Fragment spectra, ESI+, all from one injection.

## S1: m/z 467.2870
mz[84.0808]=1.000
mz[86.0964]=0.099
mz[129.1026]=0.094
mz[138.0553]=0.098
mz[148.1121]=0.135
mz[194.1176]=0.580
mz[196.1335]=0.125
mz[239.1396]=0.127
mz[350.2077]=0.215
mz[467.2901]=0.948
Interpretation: No confident match or formula. Eluted at 4.7 min.

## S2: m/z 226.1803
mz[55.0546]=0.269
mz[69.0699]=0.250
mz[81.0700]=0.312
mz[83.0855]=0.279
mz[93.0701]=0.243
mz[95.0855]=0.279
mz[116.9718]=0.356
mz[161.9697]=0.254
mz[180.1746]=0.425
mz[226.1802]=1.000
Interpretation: The ion is C13H24NO2+. Confidence 1.00. Eluted at 5.4 min.
Annotated peaks: 55.0546 C4H7+ | 69.0699 C5H9+ | 81.0700 C6H9+ | 83.0855 C6H11+ | 93.0701 C7H9+ | 95.0855 C7H11+ | 180.1746 C12H22N+ (CH2O2 lost) | 226.1802 precursor

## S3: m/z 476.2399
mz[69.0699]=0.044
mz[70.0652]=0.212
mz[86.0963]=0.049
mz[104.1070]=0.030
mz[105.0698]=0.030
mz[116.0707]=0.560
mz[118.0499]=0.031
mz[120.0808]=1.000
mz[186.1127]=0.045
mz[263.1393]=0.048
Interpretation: Ion C24H34N3O7+, likely [M+H]+ of C24H33N3O7; structure open. Class: Carboxylic acids and derivatives. Confidence 0.99. Eluted at 5.1 min.
Annotated peaks: 69.0699 C5H9+ | 70.0652 C4H8N+ | 86.0963 C5H12N+ | 116.0707 C5H10NO2+ | 120.0808 C8H10N+ | 186.1127 C9H16NO3+ | 263.1393 C14H19N2O3+
Ranked candidates for C24H33N3O7 [M+H]+: CCC(C)C(NC(=O)CCC(=O)O)C(=O)NC(Cc1ccccc1)C(=O)N1CCCC1C(=O)O (in silico), p=17% | not listed, p=83%

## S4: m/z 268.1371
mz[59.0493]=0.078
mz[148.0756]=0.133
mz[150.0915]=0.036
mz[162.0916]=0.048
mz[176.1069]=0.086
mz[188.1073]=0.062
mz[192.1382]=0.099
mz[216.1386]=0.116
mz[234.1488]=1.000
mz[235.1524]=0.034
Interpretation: Ion C14H22NO2S+, likely [M+H]+ of C14H21NO2S; structure open. Confidence 0.82. Eluted at 5.2 min.
Annotated peaks: 59.0493 C3H7O+ | 148.0756 C9H10NO+ | 162.0916 C10H12NO+ | 176.1069 C11H14NO+ (C3H8OS lost) | 188.1073 C12H14NO+ (C2H8OS lost) | 192.1382 C12H18NO+ (C2H4OS lost) | 216.1386 C14H18NO+ (H4OS lost) | 234.1488 C14H20NO2+ (H2S lost)

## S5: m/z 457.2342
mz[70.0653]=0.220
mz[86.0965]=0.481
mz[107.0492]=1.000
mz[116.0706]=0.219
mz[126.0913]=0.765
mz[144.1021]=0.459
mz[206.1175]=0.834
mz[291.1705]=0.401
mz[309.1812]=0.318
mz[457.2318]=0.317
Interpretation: Tentative composition C25H33N2O6+. Confidence 0.50. Eluted at 4.4 min.
Annotated peaks: 70.0653 C4H8N+ | 86.0965 C5H12N+ | 107.0492 C7H7O+ | 116.0706 C5H10NO2+ | 126.0913 C7H12NO+ | 144.1021 C7H14NO2+ | 206.1175 C12H16NO2+ | 291.1705 C16H23N2O3+ | 309.1812 C16H25N2O4+ | 457.2318 precursor
Ranked candidates for C25H32N2O6 [M+H]+: O=C(O)CCCN(CCCNC(=O)CCc1ccc(O)cc1)C(=O)CCc1ccc(O)cc1 (in silico), p=12% | not listed, p=88%

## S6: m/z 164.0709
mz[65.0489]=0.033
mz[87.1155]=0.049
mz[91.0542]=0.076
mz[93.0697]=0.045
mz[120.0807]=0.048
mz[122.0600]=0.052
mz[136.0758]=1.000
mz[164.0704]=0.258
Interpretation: The ion is C9H10NO2+. Confidence 0.99. Eluted at 4.4 min.
Annotated peaks: 91.0542 C7H7+ (C2H3NO2 lost) | 93.0697 C7H9+ (C2HNO2 lost) | 120.0807 C8H10N+ (CO2 lost) | 122.0600 C7H8NO+ (C2H2O lost) | 136.0758 C8H10NO+ (CO lost) | 164.0704 precursor

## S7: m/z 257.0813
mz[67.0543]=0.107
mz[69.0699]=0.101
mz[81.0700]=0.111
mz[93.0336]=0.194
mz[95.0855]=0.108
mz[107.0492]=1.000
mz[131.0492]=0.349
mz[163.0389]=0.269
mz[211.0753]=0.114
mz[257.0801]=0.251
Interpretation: Ion C15H13O4+, likely [M+H]+ of C15H12O4; structure open. Confidence 0.81. Eluted at 4.6 min.
Annotated peaks: 67.0543 C5H7+ | 93.0336 C6H5O+ | 107.0492 C7H7O+ | 131.0492 C9H7O+ | 163.0389 C9H7O3+ (C6H6O lost) | 211.0753 C14H11O2+ (CH2O2 lost) | 257.0801 precursor
Ranked candidates for C15H12O4 [M+H]+: 2-(4-hydroxyphenyl)-2H-chromene-5,7-diol, Oc1ccc(C2C=Cc3c(O)cc(O)cc3O2)cc1 (in silico), p=6% | 3-(4-hydroxyphenyl)-4H-chromene-5,7-diol, Oc1ccc(C2=COc3cc(O)cc(O)c3C2)cc1, p=4% | not listed, p=90%

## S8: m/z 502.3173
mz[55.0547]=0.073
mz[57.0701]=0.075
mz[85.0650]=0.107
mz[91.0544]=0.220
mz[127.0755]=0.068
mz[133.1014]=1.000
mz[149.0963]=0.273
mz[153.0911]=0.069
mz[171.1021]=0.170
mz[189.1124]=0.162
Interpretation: The ion is C29H44NO6+. Class: Benzene and substituted derivatives. Confidence 1.00. Eluted at 7.6 min.
Annotated peaks: 55.0547 C4H7+ | 57.0701 C4H9+ | 85.0650 C5H9O+ | 91.0544 C7H7+ | 127.0755 C7H11O2+ | 133.1014 C10H13+ | 149.0963 C10H13O+ | 153.0911 C9H13O2+ | 171.1021 C9H15O3+ | 189.1124 C9H17O4+

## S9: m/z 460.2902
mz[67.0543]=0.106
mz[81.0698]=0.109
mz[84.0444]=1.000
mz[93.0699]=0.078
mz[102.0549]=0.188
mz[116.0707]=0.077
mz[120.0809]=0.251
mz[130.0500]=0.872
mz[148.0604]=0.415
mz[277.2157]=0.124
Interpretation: Ion C23H42NO8+, likely [M+H]+ of C23H41NO8; structure open. Class: Carboxylic acids and derivatives. Confidence 0.92. Eluted at 5.2 min.
Annotated peaks: 67.0543 C5H7+ | 81.0698 C6H9+ | 84.0444 C4H6NO+ | 93.0699 C7H9+ | 102.0549 C4H8NO2+ | 116.0707 C5H10NO2+ | 120.0809 C8H10N+ | 130.0500 C5H8NO3+ | 148.0604 C5H10NO4+ | 277.2157 C18H29O2+

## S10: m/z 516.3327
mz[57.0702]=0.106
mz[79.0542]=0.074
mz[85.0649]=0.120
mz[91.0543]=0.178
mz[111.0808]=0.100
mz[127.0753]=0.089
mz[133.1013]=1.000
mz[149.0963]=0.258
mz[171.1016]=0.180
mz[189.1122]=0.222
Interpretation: Tentative composition C30H46NO6+. Confidence 0.76. Eluted at 8.2 min.
Annotated peaks: 57.0702 C4H9+ | 79.0542 C6H7+ | 85.0649 C5H9O+ | 91.0543 C7H7+ | 111.0808 C7H11O+ | 127.0753 C7H11O2+ | 133.1013 C10H13+ | 149.0963 C10H13O+ | 171.1016 C9H15O3+ | 189.1122 C9H17O4+

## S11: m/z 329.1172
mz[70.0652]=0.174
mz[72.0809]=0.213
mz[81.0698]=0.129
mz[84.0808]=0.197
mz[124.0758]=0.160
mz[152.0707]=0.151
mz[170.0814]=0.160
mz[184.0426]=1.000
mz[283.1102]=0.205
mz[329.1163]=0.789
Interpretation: Ion C14H21N2O5S+, likely [M+H]+ of C14H20N2O5S; structure open. Confidence 0.72. Eluted at 4.3 min.
Annotated peaks: 70.0652 C4H8N+ | 72.0809 C4H10N+ | 81.0698 C6H9+ | 84.0808 C5H10N+ | 124.0758 C7H10NO+ | 152.0707 C8H10NO2+ | 170.0814 C8H12NO3+ | 184.0426 C8H10NO2S+ | 283.1102 C13H19N2O3S+ (CH2O2 lost) | 329.1163 precursor

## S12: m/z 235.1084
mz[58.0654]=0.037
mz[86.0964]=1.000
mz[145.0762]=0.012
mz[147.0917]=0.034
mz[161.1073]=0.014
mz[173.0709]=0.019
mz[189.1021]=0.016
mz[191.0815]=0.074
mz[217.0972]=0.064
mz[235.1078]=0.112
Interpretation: Ion C12H15N2O3+; neutral C12H14N2O3, RDBE 7; structure open. Eluted at 4.1 min.
Annotated peaks: 191.0815 C10H11N2O2+ (C2H4O lost) | 217.0972 C12H13N2O2+ (H2O lost) | 235.1078 precursor

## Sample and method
Source: Mus musculus
Instrument: Q Exactive
Sample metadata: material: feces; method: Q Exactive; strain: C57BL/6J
Data set: Hyperglycemic Gut Antibiotic Resilience
